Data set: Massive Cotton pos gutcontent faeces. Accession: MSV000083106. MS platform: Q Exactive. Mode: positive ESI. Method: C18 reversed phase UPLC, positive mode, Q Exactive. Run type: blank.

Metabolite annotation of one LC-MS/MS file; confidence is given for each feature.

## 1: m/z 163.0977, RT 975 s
57.071 (68) = C4H9+; 58.949 (50); 81.045 (64) = C4H5N2+ (loss of C4H6N2); 89.060 (65);
97.077 (53) = C5H9N2+ (loss of C3H2N2); 115.964 (59); 121.101 (48); 121.957 (81);
122.072 (463) = C6H8N3+ (loss of C2H3N); 123.079 (50) = C6H9N3+•; 136.087 (136) = C7H10N3+ (loss of HCN); 140.082 (52);
146.071 (73) = C8H8N3+ (loss of NH3); 163.098 (999) = C8H11N4+ precursor
Result: The ion is C8H11N4+.

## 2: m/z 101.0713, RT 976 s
56.050 (53) = C3H6N+ (loss of CH3NO); 58.029 (46) = C2H4NO+ (loss of C2H5N); 58.066 (24); 59.061 (999) = C2H7N2+ (loss of C2H2O);
60.045 (377) = C2H6NO+ (loss of C2H3N); 83.061 (71) = C4H7N2+ (loss of H2O); 84.081 (25); 101.071 (217) = C4H9N2O+ precursor
Result: The ion is C4H9N2O+.

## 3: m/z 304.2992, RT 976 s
58.066 (70) = C3H8N+; 59.887 (7); 64.069 (7); 67.085 (7);
91.055 (218) = C7H7+; 92.879 (8); 125.064 (9); 190.873 (9);
206.149 (9); 212.237 (231) = C14H30N+ (loss of C7H8); 226.894 (10); 227.264 (9);
242.199 (9); 304.300 (999) = C21H38N+ precursor
Result: Benzododecinium, CCCCCCCCCCCC[N+](C)(C)Cc1ccccc1 or a close isomer (C21H38N, [M]+). Likely class: Benzene and substituted derivatives.
Possible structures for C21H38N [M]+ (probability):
- Benzododecinium, CCCCCCCCCCCC[N+](C)(C)Cc1ccccc1, p=0.94
- something else, p=0.06

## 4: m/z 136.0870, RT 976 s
59.074 (44); 65.933 (47); 68.050 (109) = C4H6N+ (loss of C3H4N2); 94.066 (57) = C6H8N+ (loss of CH2N2);
95.061 (159) = C5H7N2+ (loss of C2H3N); 95.073 (84); 109.076 (180) = C6H9N2+ (loss of HCN); 123.148 (55);
126.011 (48); 136.087 (999) = C7H10N3+ precursor
Result: The ion is C7H10N3+.

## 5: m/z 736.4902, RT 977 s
67.055 (102) = C5H7+; 79.055 (95) = C6H7+; 81.070 (98) = C6H9+; 93.070 (154) = C7H9+;
95.086 (118) = C7H11+; 107.086 (76) = C8H11+; 109.102 (48) = C8H13+; 119.086 (46) = C9H11+;
121.101 (132) = C9H13+; 133.101 (40); 135.117 (78) = C10H15+; 304.263 (40);
335.258 (41) = C21H35O3+; 595.472 (999)
Result: Fragments are those of a phosphatidylethanolamine. Mass fits PE 36:6, C41H70NO8P, as [M+H]+.

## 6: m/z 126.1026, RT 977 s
56.050 (44) = C3H6N+ (loss of C3H6N2); 58.066 (50) = C3H8N+ (loss of C3H4N2); 59.061 (420) = C2H7N2+ (loss of C4H5N); 68.050 (396) = C4H6N+ (loss of C2H6N2);
70.066 (60) = C4H8N+ (loss of C2H4N2); 81.045 (32) = C4H5N2+ (loss of C2H7N); 82.066 (44) = C5H8N+ (loss of CH4N2); 83.061 (67) = C4H7N2+ (loss of C2H5N);
83.086 (47); 84.081 (37) = C5H10N+ (loss of CH2N2); 85.077 (160) = C4H9N2+ (loss of C2H3N); 86.084 (55);
109.076 (237) = C6H9N2+ (loss of NH3); 126.103 (999) = C6H12N3+ precursor
Result: The ion is C6H12N3+.

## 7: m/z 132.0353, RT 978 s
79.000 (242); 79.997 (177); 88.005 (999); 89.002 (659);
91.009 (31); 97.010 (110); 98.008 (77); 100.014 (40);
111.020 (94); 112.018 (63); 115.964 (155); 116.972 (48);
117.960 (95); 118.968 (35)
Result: Unassigned.

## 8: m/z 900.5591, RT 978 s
67.055 (104) = C5H7+; 79.055 (66) = C6H7+; 81.070 (131) = C6H9+; 93.070 (78) = C7H9+;
95.086 (116) = C7H11+; 107.086 (54) = C8H11+; 109.101 (59) = C8H13+; 121.101 (51) = C9H13+;
135.117 (51) = C10H15+; 161.132 (38); 188.091 (85); 220.037 (139) = C7H11NO5P+;
304.079 (33); 597.488 (999)
Result: Likely formula C47H82NO13P ([M+H]+, ion C47H83NO13P+).
Possible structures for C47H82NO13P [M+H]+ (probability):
- CCC=CCC=CCC=CCCCCCCCC(=O)OC(COC(=O)CCCCCCCC=CCC=CCCCCC)COP(=O)(O)OCCNCC1(O)OCC(O)C(O)C1O (in silico), p=0.17
- something else, p=0.83

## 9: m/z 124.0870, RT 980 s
50.920 (17); 54.035 (23) = C3H4N+ (loss of C3H6N2); 54.923 (17); 56.050 (79) = C3H6N+ (loss of C3H4N2);
70.066 (23) = C4H8N+ (loss of C2H2N2); 80.050 (56) = C5H6N+ (loss of CH4N2); 81.045 (118) = C4H5N2+ (loss of C2H5N); 83.061 (221) = C4H7N2+ (loss of C2H3N);
97.077 (129) = C5H9N2+ (loss of HCN); 107.061 (192) = C6H7N2+ (loss of NH3); 124.087 (999) = C6H10N3+ precursor
Result: The ion is C6H10N3+.

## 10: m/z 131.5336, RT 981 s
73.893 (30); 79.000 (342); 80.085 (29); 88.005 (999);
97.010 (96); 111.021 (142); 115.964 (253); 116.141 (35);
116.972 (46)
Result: Not annotated.

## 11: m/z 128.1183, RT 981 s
58.066 (120) = C3H8N+ (loss of C3H6N2); 59.061 (32); 70.066 (249) = C4H8N+ (loss of C2H6N2); 83.061 (32);
84.056 (41) = C3H6N3+ (loss of C3H8); 85.077 (111) = C4H9N2+ (loss of C2H5N); 86.061 (134); 100.087 (100) = C4H10N3+ (loss of C2H4);
111.056 (26); 111.092 (999) = C6H11N2+ (loss of NH3); 128.118 (215) = C6H14N3+ precursor
Result: The ion is C6H14N3+.
Possible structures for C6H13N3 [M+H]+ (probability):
- (2-methyl-1,4,5,6-tetrahydropyrimidin-6-yl)methanamine, CC1=NCCC(CN)N1, p=0.12
- 3-(3-aminopropylamino)propanenitrile, N#CCCNCCCN, p=0.06
- something else, p=0.82

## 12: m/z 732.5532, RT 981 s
57.071 (71) = C4H9+; 69.071 (84) = C5H9+; 71.086 (65) = C5H11+; 81.070 (112) = C6H9+;
83.086 (107) = C6H11+; 95.086 (163) = C7H11+; 97.102 (81) = C7H13+; 109.102 (82) = C8H13+;
111.117 (46) = C8H15+; 121.102 (52) = C9H13+; 184.073 (128) = C5H15NO4P+; 265.252 (46);
577.519 (49) = C37H69O4+; 591.535 (999) = C38H71O4+
Result: The ion is C40H79NO8P+. Likely class: Glycerophospholipids.

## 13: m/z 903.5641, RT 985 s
519.239 (88); 535.232 (111) = C29H33N3O7+•; 537.249 (291) = C29H35N3O7+•; 547.232 (106) = C30H33N3O7+•;
565.244 (252); 593.240 (701) = C34H33N4O6+; 597.270 (376); 600.501 (110) = C38H66NO4+;
607.254 (305); 608.261 (86); 624.256 (175); 625.266 (999) = C35H37N4O7+;
886.555 (150); 903.563 (471) = C55H75N4O7+ precursor
Result: Likely formula C55H74N4O7 ([M+H]+, ion C55H75N4O7+).

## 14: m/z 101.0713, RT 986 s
56.050 (54) = C3H6N+ (loss of CH3NO); 58.029 (32); 59.061 (999) = C2H7N2+ (loss of C2H2O); 60.045 (286) = C2H6NO+ (loss of C2H3N);
83.061 (70) = C4H7N2+ (loss of H2O); 84.081 (22); 101.071 (155) = C4H9N2O+ precursor
Result: The ion is C4H9N2O+.

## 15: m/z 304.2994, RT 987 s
56.922 (8); 58.066 (65) = C3H8N+; 88.950 (7); 91.055 (255) = C7H7+;
92.120 (7); 135.828 (7); 141.025 (6); 195.061 (7);
212.237 (193) = C14H30N+ (loss of C7H8); 304.300 (999) = C21H38N+ precursor
Result: Benzododecinium, CCCCCCCCCCCC[N+](C)(C)Cc1ccccc1 or a close isomer (C21H38N, [M]+).
Possible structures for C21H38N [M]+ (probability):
- Benzododecinium, CCCCCCCCCCCC[N+](C)(C)Cc1ccccc1, p=0.96
- something else, p=0.04

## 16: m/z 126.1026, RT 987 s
55.055 (28) = C4H7+ (loss of C2H5N3); 58.066 (26) = C3H8N+ (loss of C3H4N2); 59.061 (348) = C2H7N2+ (loss of C4H5N); 68.050 (277) = C4H6N+ (loss of C2H6N2);
70.066 (61) = C4H8N+ (loss of C2H4N2); 82.066 (41) = C5H8N+ (loss of CH4N2); 83.061 (66) = C4H7N2+ (loss of C2H5N); 83.086 (52);
84.056 (27) = C3H6N3+ (loss of C3H6); 84.081 (61) = C5H10N+ (loss of CH2N2); 85.077 (178) = C4H9N2+ (loss of C2H3N); 86.084 (39);
109.076 (184) = C6H9N2+ (loss of NH3); 126.103 (999) = C6H12N3+ precursor
Result: The ion is C6H12N3+.

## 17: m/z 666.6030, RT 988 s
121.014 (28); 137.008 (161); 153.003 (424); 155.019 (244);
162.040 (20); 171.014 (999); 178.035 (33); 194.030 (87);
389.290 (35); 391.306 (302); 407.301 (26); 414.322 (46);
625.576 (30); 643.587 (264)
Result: Unknown.

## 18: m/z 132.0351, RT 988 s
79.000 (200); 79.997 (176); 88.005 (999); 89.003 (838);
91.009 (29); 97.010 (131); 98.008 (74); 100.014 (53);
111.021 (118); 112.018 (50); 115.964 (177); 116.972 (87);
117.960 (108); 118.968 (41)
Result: Not annotated.

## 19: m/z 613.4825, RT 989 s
67.055 (141) = C5H7+; 81.070 (214) = C6H9+; 93.070 (126) = C7H9+; 95.086 (233) = C7H11+;
109.101 (169) = C8H13+; 123.117 (112) = C9H15+; 147.117 (126) = C11H15+; 149.132 (145) = C11H17+;
159.117 (132) = C12H15+; 261.221 (139) = C18H29O+; 335.257 (209); 337.273 (109);
595.470 (144); 613.484 (999) = C39H65O5+ precursor
Result: Likely formula C39H64O5 ([M+H]+, ion C39H65O5+). Likely class: Glycerolipids.

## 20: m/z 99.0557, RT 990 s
54.035 (29) = C3H4N+ (loss of CH3NO); 56.050 (343) = C3H6N+ (loss of HNCO); 57.045 (129) = C2H5N2+ (loss of C2H2O); 58.029 (132) = C2H4NO+ (loss of C2H3N);
58.066 (71); 70.066 (20); 71.061 (36) = C3H7N2+ (loss of CO); 72.045 (138) = C3H6NO+ (loss of HCN);
81.045 (124) = C4H5N2+ (loss of H2O); 82.029 (20) = C4H4NO+ (loss of NH3); 82.066 (263); 84.897 (12);
99.056 (999) = C4H7N2O+ precursor
Result: The ion is C4H7N2O+.

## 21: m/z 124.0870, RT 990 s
54.034 (34) = C3H4N+ (loss of C3H6N2); 56.050 (87) = C3H6N+ (loss of C3H4N2); 68.050 (20); 69.045 (18) = C3H5N2+ (loss of C3H5N);
70.066 (25); 80.050 (62) = C5H6N+ (loss of CH4N2); 81.045 (120) = C4H5N2+ (loss of C2H5N); 83.061 (211) = C4H7N2+ (loss of C2H3N);
96.081 (16); 97.076 (123); 107.061 (232) = C6H7N2+ (loss of NH3); 109.064 (16);
124.087 (999) = C6H10N3+ precursor
Result: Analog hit: 5-methylcytosine | Cc1cnc(=O)[nH]c1N | [M+H]+ | delta -1.9793 | +CH2 -O. Ion C6H10N3+, neutral C6H9N3. Treat the relationship as a lead only.

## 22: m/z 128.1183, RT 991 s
58.066 (158) = C3H8N+ (loss of C3H6N2); 59.061 (24); 70.066 (276) = C4H8N+ (loss of C2H6N2); 84.056 (61) = C3H6N3+ (loss of C3H8);
85.077 (117) = C4H9N2+ (loss of C2H5N); 86.061 (134); 98.071 (24); 100.087 (61) = C4H10N3+ (loss of C2H4);
111.092 (999) = C6H11N2+ (loss of NH3); 128.118 (206) = C6H14N3+ precursor
Result: The ion is C6H14N3+.
Possible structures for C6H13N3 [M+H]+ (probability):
- (2-methyl-1,4,5,6-tetrahydropyrimidin-6-yl)methanamine, CC1=NCCC(CN)N1, p=0.12
- 3-(3-aminopropylamino)propanenitrile, N#CCCNCCCN, p=0.06
- something else, p=0.82

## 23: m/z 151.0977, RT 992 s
68.050 (127) = C4H6N+ (loss of C3H5N3); 69.045 (51) = C3H5N2+ (loss of C4H6N2); 77.999 (310); 87.005 (292);
109.065 (35); 109.076 (50) = C6H9N2+ (loss of CH2N2); 110.020 (183); 110.072 (367) = C5H8N3+ (loss of C2H3N);
111.079 (571); 113.964 (141); 124.087 (84) = C6H10N3+ (loss of HCN); 128.019 (65);
134.071 (58) = C7H8N3+ (loss of NH3); 151.098 (999) = C7H11N4+ precursor
Result: The ion is C7H11N4+.

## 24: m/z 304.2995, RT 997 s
58.066 (74) = C3H8N+; 65.068 (7); 91.055 (252) = C7H7+; 212.237 (235) = C14H30N+ (loss of C7H8);
304.300 (999) = C21H38N+ precursor
Result: Benzododecinium, CCCCCCCCCCCC[N+](C)(C)Cc1ccccc1 or a close isomer (C21H38N, [M]+). Likely class: Benzene and substituted derivatives.
Possible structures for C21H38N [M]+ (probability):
- Benzododecinium, CCCCCCCCCCCC[N+](C)(C)Cc1ccccc1, p=0.97
- something else, p=0.03

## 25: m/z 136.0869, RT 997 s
68.050 (67) = C4H6N+ (loss of C3H4N2); 95.061 (120) = C5H7N2+ (loss of C2H3N); 95.073 (39); 96.069 (74);
109.076 (160) = C6H9N2+ (loss of HCN); 127.918 (32); 136.087 (999) = C7H10N3+ precursor
Result: The ion is C7H10N3+.

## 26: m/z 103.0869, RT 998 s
59.061 (999) = C2H7N2+ (loss of C2H4O); 60.045 (447) = C2H6NO+ (loss of C2H5N); 61.040 (60); 61.048 (146);
70.044 (36); 79.921 (35); 85.077 (60) = C4H9N2+ (loss of H2O); 86.061 (39);
86.097 (62); 97.047 (32); 103.087 (116) = C4H11N2O+ precursor
Result: Likely formula C4H10N2O ([M+H]+, ion C4H11N2O+).
Possible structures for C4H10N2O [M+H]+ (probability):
- 2,5-dimethyl-1,3,4-oxadiazolidine, CC1NNC(C)O1, p=0.09
- 3,5-dimethyl-1,2,4-oxadiazolidine, CC1NOC(C)N1, p=0.03
- something else, p=0.88

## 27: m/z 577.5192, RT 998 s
57.071 (231) = C4H9+; 67.055 (187) = C5H7+; 69.070 (214) = C5H9+; 71.086 (208) = C5H11+;
81.071 (287) = C6H9+; 83.086 (264) = C6H11+; 85.102 (120) = C6H13+; 95.086 (344) = C7H11+;
97.102 (123) = C7H13+; 109.101 (200) = C8H13+; 121.102 (87) = C9H13+; 123.117 (78) = C9H15+;
135.117 (91) = C10H15+; 577.519 (999) = C37H69O4+ precursor
Result: Tentative composition C37H69O4+.

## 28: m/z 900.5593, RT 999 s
67.055 (120) = C5H7+; 79.055 (64) = C6H7+; 81.070 (148) = C6H9+; 93.070 (84) = C7H9+;
95.086 (116) = C7H11+; 107.086 (46) = C8H11+; 109.101 (42) = C8H13+; 121.101 (71) = C9H13+;
133.101 (40) = C10H13+; 135.117 (42) = C10H15+; 188.092 (66) = C8H14NO4+; 220.037 (131) = C7H11NO5P+;
304.079 (32); 597.488 (999)
Result: Likely formula C47H82NO13P ([M+H]+, ion C47H83NO13P+). Likely class: Glycerophospholipids.
Possible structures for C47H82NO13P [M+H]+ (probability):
- CCC=CCC=CCC=CCCCCCCCC(=O)OC(COC(=O)CCCCCCCC=CCC=CCCCCC)COP(=O)(O)OCCNCC1(O)OCC(O)C(O)C1O (in silico), p=0.17
- something else, p=0.83

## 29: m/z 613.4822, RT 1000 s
67.055 (194) = C5H7+; 81.071 (232) = C6H9+; 93.071 (155) = C7H9+; 95.086 (256) = C7H11+;
109.102 (180) = C8H13+; 121.102 (155) = C9H13+; 135.117 (218) = C10H15+; 145.101 (140) = C11H13+;
147.117 (157) = C11H15+; 159.117 (210) = C12H15+; 173.133 (138) = C13H17+; 261.221 (200);
335.257 (224); 613.482 (999) = C39H65O5+ precursor
Result: Likely formula C39H64O5 ([M+H]+, ion C39H65O5+).

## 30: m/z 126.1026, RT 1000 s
56.050 (33) = C3H6N+ (loss of C3H6N2); 59.061 (320) = C2H7N2+ (loss of C4H5N); 68.050 (300) = C4H6N+ (loss of C2H6N2); 70.066 (46) = C4H8N+ (loss of C2H4N2);
82.066 (53) = C5H8N+ (loss of CH4N2); 83.061 (40) = C4H7N2+ (loss of C2H5N); 83.086 (32); 84.056 (27) = C3H6N3+ (loss of C3H6);
84.081 (50) = C5H10N+ (loss of CH2N2); 85.077 (166) = C4H9N2+ (loss of C2H3N); 86.084 (47); 98.072 (26) = C4H8N3+ (loss of C2H4);
109.076 (170) = C6H9N2+ (loss of NH3); 126.103 (999) = C6H12N3+ precursor
Result: The ion is C6H12N3+.

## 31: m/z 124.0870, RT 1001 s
54.035 (35) = C3H4N+ (loss of C3H6N2); 56.050 (72) = C3H6N+ (loss of C3H4N2); 68.050 (24) = C4H6N+ (loss of C2H4N2); 70.066 (47) = C4H8N+ (loss of C2H2N2);
80.050 (58) = C5H6N+ (loss of CH4N2); 81.045 (95) = C4H5N2+ (loss of C2H5N); 83.061 (250) = C4H7N2+ (loss of C2H3N); 84.013 (13);
96.056 (16) = C4H6N3+ (loss of C2H4); 97.040 (20); 97.077 (144) = C5H9N2+ (loss of HCN); 107.061 (204) = C6H7N2+ (loss of NH3);
124.087 (999) = C6H10N3+ precursor
Result: The ion is C6H10N3+.

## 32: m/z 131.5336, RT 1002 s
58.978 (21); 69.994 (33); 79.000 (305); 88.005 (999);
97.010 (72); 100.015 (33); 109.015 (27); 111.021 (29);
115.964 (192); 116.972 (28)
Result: No annotation.

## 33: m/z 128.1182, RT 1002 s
58.066 (122) = C3H8N+ (loss of C3H6N2); 59.061 (24); 70.066 (311) = C4H8N+ (loss of C2H6N2); 72.081 (26);
83.061 (24); 84.056 (69) = C3H6N3+ (loss of C3H8); 85.077 (111) = C4H9N2+ (loss of C2H5N); 86.061 (148);
100.087 (78) = C4H10N3+ (loss of C2H4); 111.092 (999) = C6H11N2+ (loss of NH3); 128.118 (230) = C6H14N3+ precursor
Result: The ion is C6H14N3+.
Possible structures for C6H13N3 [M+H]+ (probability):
- (2-methyl-1,4,5,6-tetrahydropyrimidin-6-yl)methanamine, CC1=NCCC(CN)N1, p=0.12
- 3-(3-aminopropylamino)propanenitrile, N#CCCNCCCN, p=0.06
- something else, p=0.82
